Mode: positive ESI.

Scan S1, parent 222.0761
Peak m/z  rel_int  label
222.0761  999  C11H12NO4+ precursor
176.0705  428  C10H10NO2+
148.0756  340  C9H10NO+
134.0599  104  C8H8NO+
135.0439  99  C8H7O2+
194.0806  13
204.0294  12
121.0647  9
133.0517  6
131.0490  6
ID: Likely formula C11H11NO4 ([M+H]+, ion C11H12NO4+). Eluted at 191 s.
Candidates for C11H11NO4 [M+H]+, with the chance of each: 1-(4-hydroxyphenyl)-5-oxopyrrolidine-2-carboxylic acid, O=C(O)C1CCC(=O)N1c1ccc(O)cc1, p=0.16 | O=C(O)C1CCC(=O)N1c1ccccc1O (in silico), p=0.07 | none of these, p=0.77

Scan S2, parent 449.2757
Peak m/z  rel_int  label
72.0811  999  C4H10N+
86.0965  833  C5H12N+
120.0808  763  C8H10N+
185.1286  453  C9H17N2O2+
157.1338  318  C8H17N2O+
265.1546  209  C14H21N2O3+
279.1696  187  C15H23N2O3+
143.1179  171  C7H15N2O+
287.0556  161
166.0859  148  C9H12NO2+
171.1135  129  C8H15N2O2+
219.1132  127  C12H15N2O2+
197.1176  125  C11H17O3+
303.0505  110
199.1802  80  C11H23N2O+
284.1970  77  C14H26N3O3+
71.0494  75  C4H7O+
179.1071  68  C11H15O2+
109.0649  68  C7H9O+
69.0700  64  C5H9+
121.1013  60
123.0801  59  C8H11O+
70.0654  59  C4H8N+
239.1757  57  C13H23N2O2+
191.1184  55  C11H15N2O+
449.2736  54  C23H37N4O5+ precursor
161.0956  52  C11H13O+
85.0284  50  C4H5O2+
ID: Likely formula C23H36N4O5 ([M+H]+, ion C23H37N4O5+). Likely class: Polypeptides. Eluted at 196 s.

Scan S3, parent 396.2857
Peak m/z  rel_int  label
264.1707  999  C14H22N3O2+
282.1812  462  C14H24N3O3+
378.2756  304  C21H36N3O3+
396.2878  270  C21H38N3O4+ precursor
185.1284  265  C9H17N2O2+
82.0653  265  C5H8N+
196.1695  254  C12H22NO+
212.1645  176  C12H22NO2+
126.0913  150  C7H12NO+
124.0757  147  C7H10NO+
98.0600  136  C5H8NO+
183.1128  122  C9H15N2O2+
125.1073  91  C7H13N2+
141.1019  56  C7H13N2O+
80.0496  47  C5H6N+
143.1180  38
100.0757  36
123.0907  29
96.0799  23
360.2661  22
142.0857  18
197.1276  16
194.1534  14
201.1229  13
70.0649  11
107.0852  11
179.1171  10
ID: Likely formula C21H37N3O4 ([M+H]+, ion C21H38N3O4+). Eluted at 197 s.

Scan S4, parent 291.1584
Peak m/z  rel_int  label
291.1581  999  C17H23O4+ precursor
126.0675  452
147.0804  432  C10H11O+
189.0908  275  C12H13O2+
165.0910  184  C10H13O2+
245.1536  107  C16H21O2+
111.0441  100  C6H7O2+
119.0854  95  C9H11+
263.1639  83  C16H23O3+
69.0702  81  C5H9+
273.1482  79  C17H21O3+
125.0597  77  C7H9O2+
137.0961  60  C9H13O+
177.0908  59  C11H13O2+
107.0856  54  C8H11+
149.0958  50  C10H13O+
207.0996  50
161.0960  50  C11H13O+
203.1429  49  C14H19O+
135.0803  47  C9H11O+
97.0647  45  C6H9O+
227.1432  45  C16H19O+
109.1012  42  C8H13+
185.1325  41  C14H17+
231.1377  39  C15H19O2+
171.1166  37  C13H15+
185.0963  32  C13H13O+
109.0648  32  C7H9O+
ID: Composition C17H23O4+; not identified further. Eluted at 197 s.

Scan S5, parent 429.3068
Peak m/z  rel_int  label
86.0965  999  C5H12N+
185.1284  221  C9H17N2O2+
157.1335  191  C8H17N2O+
199.1803  179  C11H23N2O+
245.1860  154  C12H25N2O3+
227.1755  80  C12H23N2O2+
203.1397  63  C9H19N2O3+
132.1017  50  C6H14NO2+
298.2108  47
135.0803  37
69.0702  32
107.0857  30
121.0648  26
121.1010  24
95.0854  24
133.1006  22
253.1921  22
161.0955  22
173.0960  22
109.1010  21
119.0852  21
131.0856  20
171.1170  20
137.0595  19
123.0805  19
411.2570  19
133.0651  19
232.0714  18
ID: Likely formula C21H40N4O5 ([M+H]+, ion C21H41N4O5+). Likely class: Polypeptides. Eluted at 198 s.

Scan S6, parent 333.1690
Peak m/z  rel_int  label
333.1691  999  C19H25O5+ precursor
315.1590  242  C19H23O4+
161.0960  210  C11H13O+
253.1588  194  C18H21O+
271.1690  191  C18H23O2+
211.1117  188  C15H15O+
221.1167  165  C13H17O3+
241.1588  141  C17H21O+
223.1477  140  C17H19+
297.1483  132  C19H21O3+
253.1221  127  C17H17O2+
135.0805  122  C9H11O+
195.1164  115  C15H15+
251.1431  114  C18H19O+
273.1487  111  C17H21O3+
269.1534  102  C18H21O2+
93.0699  99  C7H9+
119.0854  99  C9H11+
57.0340  89  C3H5O+
235.1486  89  C18H19+
183.1170  88  C14H15+
181.1007  86  C14H13+
199.1116  85  C14H15O+
109.0648  84  C7H9O+
207.1171  84  C16H15+
157.1010  83  C12H13+
107.0854  77  C8H11+
169.1008  76  C13H13+
ID: Composition C19H25O5+; not identified further. Eluted at 199 s.

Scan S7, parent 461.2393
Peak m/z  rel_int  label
199.1076  999  C9H15N2O3+
60.0448  360  C2H6NO+
72.0810  335  C4H10N+
140.0705  325  C7H10NO2+
116.0705  143  C5H10NO2+
70.0655  134  C4H8N+
400.1865  121  C21H26N3O5+
139.0627  118  C7H9NO2+•
62.0605  56  C2H8NO+
56.0500  47  C3H6N+
263.1391  46  C14H19N2O3+
138.0549  46  C7H8NO2+
112.0756  19
171.1131  19
86.0966  16
88.0757  10
95.0857  10
110.0963  10
ID: Composition C23H33N4O6+; not identified further. Another ion of the same compound would help confirm this. Eluted at 199 s.

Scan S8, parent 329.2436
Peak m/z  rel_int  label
198.1852  999  C12H24NO+
329.2434  695  C17H33N2O4+ precursor
180.1746  327  C12H22N+
84.0809  119  C5H10N+
82.0652  27
213.1228  19
100.0757  18
95.0857  16
124.1122  15
311.2322  14
81.0699  13
215.1291  11
241.1225  11
93.0700  11
135.0803  11
99.0440  11
67.0547  11
ID: Likely formula C17H32N2O4 ([M+H]+, ion C17H33N2O4+). Eluted at 200 s.

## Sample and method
Source given for the study: environmental samples
Acquired on: Q Exactive
Method: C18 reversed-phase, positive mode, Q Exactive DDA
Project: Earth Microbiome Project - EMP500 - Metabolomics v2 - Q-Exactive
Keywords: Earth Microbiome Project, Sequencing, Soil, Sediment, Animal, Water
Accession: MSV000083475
